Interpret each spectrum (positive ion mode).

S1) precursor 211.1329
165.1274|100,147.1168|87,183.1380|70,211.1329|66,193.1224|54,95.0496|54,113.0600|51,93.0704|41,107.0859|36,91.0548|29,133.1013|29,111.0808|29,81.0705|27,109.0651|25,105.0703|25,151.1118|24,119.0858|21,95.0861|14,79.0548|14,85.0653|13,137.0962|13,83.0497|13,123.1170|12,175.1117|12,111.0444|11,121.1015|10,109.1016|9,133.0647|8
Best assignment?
The ion is C12H19O3+. Possibly formed in the source. Observed at 5.8 min.
Assigned peaks: 79.0548: C6H7+ | 81.0705: C6H9+ | 83.0497: C5H7O+ | 85.0653: C5H9O+ | 91.0548: C7H7+ | 93.0704: C7H9+ | 95.0496: C6H7O+ | 95.0861: C7H11+ | 105.0703: C8H9+ | 107.0859: C8H11+ | 109.0651: C7H9O+ | 109.1016: C8H13+ | 111.0444: C6H7O2+ | 111.0808: C7H11O+ | 113.0600: C6H9O2+ | 119.0858: C9H11+ | 123.1170: C9H15+ | 133.0647: C9H9O+ | 133.1013: C10H13+ | 137.0962: C9H13O+ | 147.1168: C11H15+ | 151.1118: C10H15O+ | 165.1274: C11H17O+ | 175.1117: C12H15O+ | 183.1380: C11H19O2+ | 193.1224: C12H17O2+ | 211.1329: precursor

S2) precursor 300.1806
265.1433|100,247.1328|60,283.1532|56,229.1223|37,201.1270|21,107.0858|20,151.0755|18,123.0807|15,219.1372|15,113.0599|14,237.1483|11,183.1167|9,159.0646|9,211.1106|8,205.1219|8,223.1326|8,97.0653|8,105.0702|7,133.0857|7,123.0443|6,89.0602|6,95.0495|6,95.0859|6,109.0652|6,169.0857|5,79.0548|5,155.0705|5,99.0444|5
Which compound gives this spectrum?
Ion C15H26NO5+, likely [M+NH4]+ of C15H22O5; structure open. Observed at 5.9 min.
Assigned peaks: 79.0548: C6H7+ | 89.0602: C4H9O2+ | 95.0495: C6H7O+ | 95.0859: C7H11+ | 97.0653: C6H9O+ | 99.0444: C5H7O2+ | 105.0702: C8H9+ | 107.0858: C8H11+ | 109.0652: C7H9O+ | 113.0599: C6H9O2+ | 123.0443: C7H7O2+ | 123.0807: C8H11O+ | 133.0857: C6H13O3+ | 151.0755: C9H11O2+ | 155.0705: C8H11O3+ | 169.0857: C9H13O3+ | 183.1167: C14H15+ | 201.1270: C14H17O+ | 205.1219: C13H17O2+ | 223.1326: C13H19O3+ | 229.1223: C15H17O2+ | 237.1483: C14H21O3+ | 247.1328: C15H19O3+ | 265.1433: C15H21O4+

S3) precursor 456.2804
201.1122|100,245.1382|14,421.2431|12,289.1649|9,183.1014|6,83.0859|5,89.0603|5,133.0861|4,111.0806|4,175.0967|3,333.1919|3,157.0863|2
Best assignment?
Ion C20H42NO10+, likely [M+NH4]+ of C20H38O10; structure open. Observed at 5.9 min.
Structure candidates for C20H38O10 [M+NH4]+, most likely first: 18% O=C(O)CCCCCCC(=O)OCCOCCOCCOCCOCCOCCO (in silico) | 82% other
Assigned peaks: 83.0859: C6H11+ | 89.0603: C4H9O2+ | 183.1014: C10H15O3+ | 201.1122: C10H17O4+ | 245.1382: C12H21O5+ | 421.2431: C20H37O9+

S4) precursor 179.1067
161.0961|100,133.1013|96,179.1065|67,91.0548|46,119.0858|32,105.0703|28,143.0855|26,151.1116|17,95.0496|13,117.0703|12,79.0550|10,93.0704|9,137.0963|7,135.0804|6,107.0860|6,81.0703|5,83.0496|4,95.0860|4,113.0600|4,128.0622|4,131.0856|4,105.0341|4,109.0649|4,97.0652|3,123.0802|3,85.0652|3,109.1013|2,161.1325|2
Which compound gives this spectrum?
The ion is C11H15O2+. Possibly formed in the source. Observed at 5.9 min.
Assigned peaks: 79.0550: C6H7+ | 81.0703: C6H9+ | 83.0496: C5H7O+ | 91.0548: C7H7+ | 93.0704: C7H9+ | 95.0496: C6H7O+ | 95.0860: C7H11+ | 105.0341: C7H5O+ | 105.0703: C8H9+ | 107.0860: C8H11+ | 113.0600: C6H9O2+ | 117.0703: C9H9+ | 119.0858: C9H11+ | 131.0856: C10H11+ | 133.1013: C10H13+ | 135.0804: C9H11O+ | 137.0963: C9H13O+ | 143.0855: C11H11+ | 151.1116: C10H15O+ | 161.0961: C11H13O+ | 179.1065: precursor

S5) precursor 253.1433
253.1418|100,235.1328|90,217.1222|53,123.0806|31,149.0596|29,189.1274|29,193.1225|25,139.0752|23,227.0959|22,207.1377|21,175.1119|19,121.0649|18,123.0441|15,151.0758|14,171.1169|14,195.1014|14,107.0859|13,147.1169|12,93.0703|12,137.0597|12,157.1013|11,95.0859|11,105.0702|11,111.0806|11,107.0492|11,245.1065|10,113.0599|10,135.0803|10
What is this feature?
Unassigned. Observed at 6.0 min.

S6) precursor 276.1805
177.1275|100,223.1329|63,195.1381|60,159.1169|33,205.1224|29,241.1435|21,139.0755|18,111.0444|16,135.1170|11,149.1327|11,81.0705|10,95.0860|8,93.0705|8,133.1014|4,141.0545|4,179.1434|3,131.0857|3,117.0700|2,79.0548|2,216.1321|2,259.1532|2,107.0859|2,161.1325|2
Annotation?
Level 3: related to the [M+NH4]+ ion of 2-(6-hydroxyhexyl)-3-methylidenebutanedioic acid, C=C(C(=O)O)C(CCCCCCO)C(=O)O, with +C2H4 (+28.0313 Da). Ion C13H26NO5+, neutral C13H22O5. The scaffold is a hypothesis. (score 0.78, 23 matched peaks). Observed at 6.0 min.
Assigned peaks: 79.0548: C6H7+ | 81.0705: C6H9+ | 93.0705: C7H9+ | 95.0860: C7H11+ | 107.0859: C8H11+ | 111.0444: C6H7O2+ | 117.0700: C9H9+ | 131.0857: C10H11+ | 133.1014: C10H13+ | 135.1170: C10H15+ | 139.0755: C8H11O2+ | 149.1327: C11H17+ | 159.1169: C12H15+ | 161.1325: C12H17+ | 177.1275: C12H17O+ | 195.1381: C12H19O2+ | 205.1224: C13H17O2+ | 223.1329: C13H19O3+ | 241.1435: C13H21O4+

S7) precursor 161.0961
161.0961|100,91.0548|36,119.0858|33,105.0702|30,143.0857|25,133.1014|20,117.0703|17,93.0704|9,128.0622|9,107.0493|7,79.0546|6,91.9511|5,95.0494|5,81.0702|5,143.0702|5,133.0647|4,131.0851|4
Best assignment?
The ion is C11H13O+. Co-elutes with S4, which gives this ion as a fragment: possibly formed in the source. Observed at 6.0 min.
Assigned peaks: 79.0546: C6H7+ | 81.0702: C6H9+ | 91.0548: C7H7+ | 93.0704: C7H9+ | 95.0494: C6H7O+ | 105.0702: C8H9+ | 107.0493: C7H7O+ | 117.0703: C9H9+ | 119.0858: C9H11+ | 128.0622: C10H8+• | 131.0851: C10H11+ | 133.0647: C9H9O+ | 133.1014: C10H13+ | 143.0857: C11H11+ | 161.0961: precursor

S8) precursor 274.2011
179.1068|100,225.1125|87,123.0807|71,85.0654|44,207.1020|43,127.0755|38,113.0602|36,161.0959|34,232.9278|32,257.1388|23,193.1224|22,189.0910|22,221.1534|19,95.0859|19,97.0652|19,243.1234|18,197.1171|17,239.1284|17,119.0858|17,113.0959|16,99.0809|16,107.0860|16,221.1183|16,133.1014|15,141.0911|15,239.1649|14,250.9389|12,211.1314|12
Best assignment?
Ion C14H28NO4+, likely [M+NH4]+ of C14H24O4; structure open. Observed at 6.0 min.
Assigned peaks: 85.0654: C5H9O+ | 95.0859: C7H11+ | 97.0652: C6H9O+ | 99.0809: C6H11O+ | 107.0860: C8H11+ | 113.0602: C6H9O2+ | 113.0959: C7H13O+ | 119.0858: C9H11+ | 123.0807: C8H11O+ | 127.0755: C7H11O2+ | 133.1014: C10H13+ | 141.0911: C8H13O2+ | 161.0959: C11H13O+ | 179.1068: C11H15O2+ | 193.1224: C12H17O2+ | 197.1171: C11H17O3+ | 221.1534: C14H21O2+ | 239.1649: C14H23O3+

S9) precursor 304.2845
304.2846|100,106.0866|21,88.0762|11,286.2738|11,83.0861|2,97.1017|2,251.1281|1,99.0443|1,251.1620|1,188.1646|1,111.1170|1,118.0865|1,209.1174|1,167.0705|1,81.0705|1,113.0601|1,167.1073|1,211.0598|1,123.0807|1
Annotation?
Ion C17H38NO3+, likely [M+H]+ of C17H37NO3; structure open. Class: Organonitrogen compounds. Observed at 6.1 min.
Structure candidates for C17H37NO3 [M+H]+, most likely first: 14% CCCCCCCCCCCC(O)CN(CCO)CCO (in silico) | 3% CCCCCCCCCC(O)CCCN(CCO)CCO (in silico) | 83% other
Assigned peaks: 83.0861: C6H11+ | 88.0762: C4H10NO+ | 97.1017: C7H13+ | 106.0866: C4H12NO2+ | 304.2846: precursor

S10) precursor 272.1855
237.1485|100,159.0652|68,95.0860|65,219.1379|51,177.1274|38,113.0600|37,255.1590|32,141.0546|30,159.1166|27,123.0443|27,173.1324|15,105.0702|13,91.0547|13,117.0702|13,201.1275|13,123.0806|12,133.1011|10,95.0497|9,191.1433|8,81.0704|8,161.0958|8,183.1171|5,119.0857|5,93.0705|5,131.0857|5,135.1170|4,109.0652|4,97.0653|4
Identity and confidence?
The ion is C14H26NO4+. Observed at 6.1 min.
Assigned peaks: 81.0704: C6H9+ | 91.0547: C7H7+ | 93.0705: C7H9+ | 95.0497: C6H7O+ | 95.0860: C7H11+ | 105.0702: C8H9+ | 113.0600: C6H9O2+ | 117.0702: C9H9+ | 119.0857: C9H11+ | 123.0443: C7H7O2+ | 123.0806: C8H11O+ | 131.0857: C10H11+ | 133.1011: C10H13+ | 135.1170: C10H15+ | 141.0546: C7H9O3+ | 159.0652: C7H11O4+ | 159.1166: C12H15+ | 161.0958: C11H13O+ | 173.1324: C13H17+ | 177.1274: C12H17O+ | 183.1171: C14H15+ | 191.1433: C13H19O+ | 201.1275: C14H17O+ | 219.1379: C14H19O2+ | 237.1485: C14H21O3+ | 255.1590: C14H23O4+

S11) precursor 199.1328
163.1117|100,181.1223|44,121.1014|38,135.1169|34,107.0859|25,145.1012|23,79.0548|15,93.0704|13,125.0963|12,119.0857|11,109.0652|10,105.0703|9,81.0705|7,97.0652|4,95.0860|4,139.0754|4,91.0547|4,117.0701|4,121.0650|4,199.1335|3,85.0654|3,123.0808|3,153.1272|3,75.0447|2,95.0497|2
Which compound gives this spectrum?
The ion is C11H19O3+. Observed at 6.2 min.
Assigned peaks: 79.0548: C6H7+ | 81.0705: C6H9+ | 93.0704: C7H9+ | 95.0860: C7H11+ | 97.0652: C6H9O+ | 105.0703: C8H9+ | 107.0859: C8H11+ | 109.0652: C7H9O+ | 119.0857: C9H11+ | 125.0963: C8H13O+ | 135.1169: C10H15+ | 139.0754: C8H11O2+ | 145.1012: C11H13+ | 163.1117: C11H15O+ | 181.1223: C11H17O2+ | 199.1335: precursor

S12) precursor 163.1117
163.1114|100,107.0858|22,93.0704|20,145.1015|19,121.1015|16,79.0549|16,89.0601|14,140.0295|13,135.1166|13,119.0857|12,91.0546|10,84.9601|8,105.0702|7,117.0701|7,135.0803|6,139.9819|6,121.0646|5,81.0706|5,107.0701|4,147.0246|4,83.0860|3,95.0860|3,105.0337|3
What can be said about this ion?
The ion is C11H15O+. Possibly an in-source product of S11. Observed at 6.2 min.
Assigned peaks: 79.0549: C6H7+ | 81.0706: C6H9+ | 83.0860: C6H11+ | 91.0546: C7H7+ | 93.0704: C7H9+ | 95.0860: C7H11+ | 105.0337: C7H5O+ | 105.0702: C8H9+ | 107.0858: C8H11+ | 117.0701: C9H9+ | 119.0857: C9H11+ | 121.0646: C8H9O+ | 135.0803: C9H11O+ | 135.1166: C10H15+ | 145.1015: C11H13+ | 163.1114: precursor

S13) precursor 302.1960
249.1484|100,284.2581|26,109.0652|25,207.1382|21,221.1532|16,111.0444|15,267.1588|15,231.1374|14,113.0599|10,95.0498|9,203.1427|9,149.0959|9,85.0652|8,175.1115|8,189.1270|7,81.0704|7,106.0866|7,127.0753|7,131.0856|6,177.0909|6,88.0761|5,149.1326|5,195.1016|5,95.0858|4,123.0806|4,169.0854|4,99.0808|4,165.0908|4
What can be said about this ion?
Ion C15H28NO5+, likely [M+NH4]+ of C15H24O5; structure open. Observed at 6.2 min.
Assigned peaks: 81.0704: C6H9+ | 85.0652: C5H9O+ | 95.0498: C6H7O+ | 95.0858: C7H11+ | 109.0652: C7H9O+ | 111.0444: C6H7O2+ | 113.0599: C6H9O2+ | 123.0806: C8H11O+ | 127.0753: C7H11O2+ | 131.0856: C10H11+ | 149.0959: C10H13O+ | 149.1326: C11H17+ | 175.1115: C12H15O+ | 189.1270: C13H17O+ | 203.1427: C14H19O+ | 207.1382: C13H19O2+ | 221.1532: C14H21O2+ | 249.1484: C15H21O3+ | 267.1588: C15H23O4+

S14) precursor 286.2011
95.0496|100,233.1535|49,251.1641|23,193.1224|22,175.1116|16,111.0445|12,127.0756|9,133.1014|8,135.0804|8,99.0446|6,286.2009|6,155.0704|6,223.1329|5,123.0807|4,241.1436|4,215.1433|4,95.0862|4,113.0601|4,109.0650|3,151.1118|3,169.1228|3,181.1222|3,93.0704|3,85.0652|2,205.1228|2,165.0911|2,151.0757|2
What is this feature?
Ion C15H28NO4+, likely [M+NH4]+ of C15H24O4; structure open. Observed at 6.3 min.
Assigned peaks: 95.0496: C6H7O+ | 99.0446: C5H7O2+ | 111.0445: C6H7O2+ | 123.0807: C8H11O+ | 127.0756: C7H11O2+ | 133.1014: C10H13+ | 135.0804: C9H11O+ | 155.0704: C8H11O3+ | 175.1116: C12H15O+ | 193.1224: C12H17O2+ | 215.1433: C15H19O+ | 223.1329: C13H19O3+ | 233.1535: C15H21O2+ | 241.1436: C13H21O4+ | 251.1641: C15H23O3+ | 286.2009: precursor

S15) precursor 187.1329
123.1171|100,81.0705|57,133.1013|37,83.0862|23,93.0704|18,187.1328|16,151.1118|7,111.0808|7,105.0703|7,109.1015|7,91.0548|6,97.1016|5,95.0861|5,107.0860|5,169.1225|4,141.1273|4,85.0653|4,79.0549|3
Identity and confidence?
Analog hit: 3-hydroxy-8-undecenoic acid | CCC=CCCCCC(O)CC(=O)O | [M+H]+ | delta -14.0157 | -CH2. That gives C10H18O3 ([M+H]+). Treat the relationship as a lead only. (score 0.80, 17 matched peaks). Observed at 6.3 min.
Assigned peaks: 79.0549: C6H7+ | 81.0705: C6H9+ | 83.0862: C6H11+ | 85.0653: C5H9O+ | 91.0548: C7H7+ | 93.0704: C7H9+ | 95.0861: C7H11+ | 97.1016: C7H13+ | 105.0703: C8H9+ | 107.0860: C8H11+ | 109.1015: C8H13+ | 123.1171: C9H15+ | 133.1013: C10H13+ | 141.1273: C9H17O+ | 151.1118: C10H15O+ | 169.1225: C10H17O2+ | 187.1328: precursor

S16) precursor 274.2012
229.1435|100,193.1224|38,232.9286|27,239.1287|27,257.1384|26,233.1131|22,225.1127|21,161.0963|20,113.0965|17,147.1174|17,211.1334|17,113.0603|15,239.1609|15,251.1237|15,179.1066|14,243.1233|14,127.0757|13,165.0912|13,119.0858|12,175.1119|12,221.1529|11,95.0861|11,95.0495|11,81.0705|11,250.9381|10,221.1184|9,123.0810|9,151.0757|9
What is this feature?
Ion C14H28NO4+, likely [M+NH4]+ of C14H24O4; structure open. Observed at 6.4 min.
Assigned peaks: 81.0705: C6H9+ | 95.0495: C6H7O+ | 95.0861: C7H11+ | 113.0603: C6H9O2+ | 113.0965: C7H13O+ | 119.0858: C9H11+ | 123.0810: C8H11O+ | 127.0757: C7H11O2+ | 147.1174: C11H15+ | 161.0963: C11H13O+ | 175.1119: C12H15O+ | 179.1066: C11H15O2+ | 193.1224: C12H17O2+ | 211.1334: C12H19O3+ | 229.1435: C12H21O4+

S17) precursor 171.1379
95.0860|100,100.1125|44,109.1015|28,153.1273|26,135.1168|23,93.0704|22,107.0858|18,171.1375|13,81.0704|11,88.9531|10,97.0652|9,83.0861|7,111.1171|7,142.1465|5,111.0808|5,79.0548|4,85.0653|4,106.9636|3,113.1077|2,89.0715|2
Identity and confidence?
Ion C10H19O2+, likely [M+H]+ of C10H18O2; structure open. Observed at 6.4 min.
Structure candidates for C10H18O2 [M+H]+, most likely first: 21% 3-propan-2-ylheptane-2,6-dione, CC(=O)CCC(C(C)=O)C(C)C | 8% delta-Decalactone, CCCCCC1CCCC(=O)O1 | 4% decane-2,9-dione, CC(=O)CCCCCCC(C)=O | 67% other
Assigned peaks: 79.0548: C6H7+ | 81.0704: C6H9+ | 83.0861: C6H11+ | 85.0653: C5H9O+ | 93.0704: C7H9+ | 95.0860: C7H11+ | 97.0652: C6H9O+ | 107.0858: C8H11+ | 109.1015: C8H13+ | 111.0808: C7H11O+ | 111.1171: C8H15+ | 135.1168: C10H15+ | 153.1273: C10H17O+ | 171.1375: precursor

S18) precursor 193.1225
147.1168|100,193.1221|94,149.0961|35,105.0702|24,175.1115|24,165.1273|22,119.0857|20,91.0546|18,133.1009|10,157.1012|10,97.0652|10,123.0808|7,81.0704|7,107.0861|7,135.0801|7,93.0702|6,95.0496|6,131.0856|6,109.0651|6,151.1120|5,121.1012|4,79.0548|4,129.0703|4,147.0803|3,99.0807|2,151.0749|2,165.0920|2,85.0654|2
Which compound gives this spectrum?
The ion is C12H17O2+. Co-elutes with S16, which gives this ion as a fragment: possibly formed in the source. Observed at 6.4 min.
Assigned peaks: 79.0548: C6H7+ | 81.0704: C6H9+ | 91.0546: C7H7+ | 93.0702: C7H9+ | 95.0496: C6H7O+ | 97.0652: C6H9O+ | 105.0702: C8H9+ | 107.0861: C8H11+ | 109.0651: C7H9O+ | 119.0857: C9H11+ | 123.0808: C8H11O+ | 129.0703: C10H9+ | 131.0856: C10H11+ | 133.1009: C10H13+ | 135.0801: C9H11O+ | 147.1168: C11H15+ | 149.0961: C10H13O+ | 151.1120: C10H15O+ | 157.1012: C12H13+ | 165.1273: C11H17O+ | 175.1115: C12H15O+ | 193.1221: precursor

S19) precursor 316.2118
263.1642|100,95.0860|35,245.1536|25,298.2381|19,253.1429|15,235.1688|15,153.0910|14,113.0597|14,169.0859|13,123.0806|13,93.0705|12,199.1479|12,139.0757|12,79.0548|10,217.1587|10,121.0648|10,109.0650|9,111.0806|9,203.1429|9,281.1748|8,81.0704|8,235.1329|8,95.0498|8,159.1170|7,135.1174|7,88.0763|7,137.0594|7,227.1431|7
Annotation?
Ion C16H30NO5+, likely [M+NH4]+ of C16H26O5; structure open. Observed at 6.4 min.
Assigned peaks: 79.0548: C6H7+ | 81.0704: C6H9+ | 93.0705: C7H9+ | 95.0498: C6H7O+ | 95.0860: C7H11+ | 109.0650: C7H9O+ | 111.0806: C7H11O+ | 113.0597: C6H9O2+ | 121.0648: C8H9O+ | 123.0806: C8H11O+ | 135.1174: C10H15+ | 137.0594: C8H9O2+ | 139.0757: C8H11O2+ | 153.0910: C9H13O2+ | 159.1170: C12H15+ | 169.0859: C9H13O3+ | 199.1479: C15H19+ | 203.1429: C14H19O+ | 217.1587: C15H21O+ | 227.1431: C16H19O+ | 235.1329: C14H19O3+ | 245.1536: C16H21O2+ | 263.1642: C16H23O3+ | 281.1748: C16H25O4+

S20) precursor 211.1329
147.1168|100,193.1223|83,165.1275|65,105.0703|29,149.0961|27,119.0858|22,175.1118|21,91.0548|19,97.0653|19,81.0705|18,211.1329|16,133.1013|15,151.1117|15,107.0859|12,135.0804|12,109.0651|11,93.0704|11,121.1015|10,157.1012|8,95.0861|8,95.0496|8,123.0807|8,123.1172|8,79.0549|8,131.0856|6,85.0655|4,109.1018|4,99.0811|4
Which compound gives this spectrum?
The ion is C12H19O3+. Possibly an in-source product of S16. Observed at 6.4 min.
Assigned peaks: 79.0549: C6H7+ | 81.0705: C6H9+ | 85.0655: C5H9O+ | 91.0548: C7H7+ | 93.0704: C7H9+ | 95.0496: C6H7O+ | 95.0861: C7H11+ | 97.0653: C6H9O+ | 105.0703: C8H9+ | 107.0859: C8H11+ | 109.0651: C7H9O+ | 109.1018: C8H13+ | 119.0858: C9H11+ | 123.0807: C8H11O+ | 123.1172: C9H15+ | 131.0856: C10H11+ | 133.1013: C10H13+ | 135.0804: C9H11O+ | 147.1168: C11H15+ | 149.0961: C10H13O+ | 151.1117: C10H15O+ | 157.1012: C12H13+ | 165.1275: C11H17O+ | 175.1118: C12H15O+ | 193.1223: C12H17O2+ | 211.1329: precursor

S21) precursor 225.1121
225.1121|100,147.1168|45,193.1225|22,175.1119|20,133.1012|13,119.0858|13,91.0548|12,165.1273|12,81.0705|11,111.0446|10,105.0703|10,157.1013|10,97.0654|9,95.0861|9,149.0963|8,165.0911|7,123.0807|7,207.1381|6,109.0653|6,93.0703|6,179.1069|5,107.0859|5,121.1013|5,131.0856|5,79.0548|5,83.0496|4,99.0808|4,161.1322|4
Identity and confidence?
The ion is C12H17O4+. May be an in-source fragment of S16. Observed at 6.4 min.
Assigned peaks: 79.0548: C6H7+ | 81.0705: C6H9+ | 83.0496: C5H7O+ | 91.0548: C7H7+ | 93.0703: C7H9+ | 95.0861: C7H11+ | 97.0654: C6H9O+ | 99.0808: C6H11O+ | 105.0703: C8H9+ | 107.0859: C8H11+ | 109.0653: C7H9O+ | 111.0446: C6H7O2+ | 119.0858: C9H11+ | 123.0807: C8H11O+ | 131.0856: C10H11+ | 133.1012: C10H13+ | 147.1168: C11H15+ | 149.0963: C10H13O+ | 165.0911: C10H13O2+ | 179.1069: C11H15O2+ | 225.1121: precursor

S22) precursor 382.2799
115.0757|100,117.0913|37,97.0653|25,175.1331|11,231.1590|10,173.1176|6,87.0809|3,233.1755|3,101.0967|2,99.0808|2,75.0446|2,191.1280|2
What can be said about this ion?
Ion C18H40NO7+, likely [M+NH4]+ of C18H36O7; structure open. Class: Organooxygen compounds. Observed at 6.4 min.
Structure candidates for C18H36O7 [M+NH4]+, most likely first: 7% CC(O)COC(C)COC(C)COC(C)COC(C)COCC1CO1 (in silico) | 4% CC(O)COC(C)COCC(C)OCC(C)OCC1COC(C)(C)O1 | 3% CC(=O)COCC(C)OCC(C)OCC(C)OCC(C)OCC(C)O (in silico) | 86% other
Assigned peaks: 97.0653: C6H9O+ | 115.0757: C6H11O2+ | 117.0913: C6H13O2+ | 173.1176: C9H17O3+ | 175.1331: C9H19O3+

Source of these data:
Mass spectrometer: Q Exactive
Study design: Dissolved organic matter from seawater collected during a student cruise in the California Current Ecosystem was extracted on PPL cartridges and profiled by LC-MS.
Run type: blank
Project: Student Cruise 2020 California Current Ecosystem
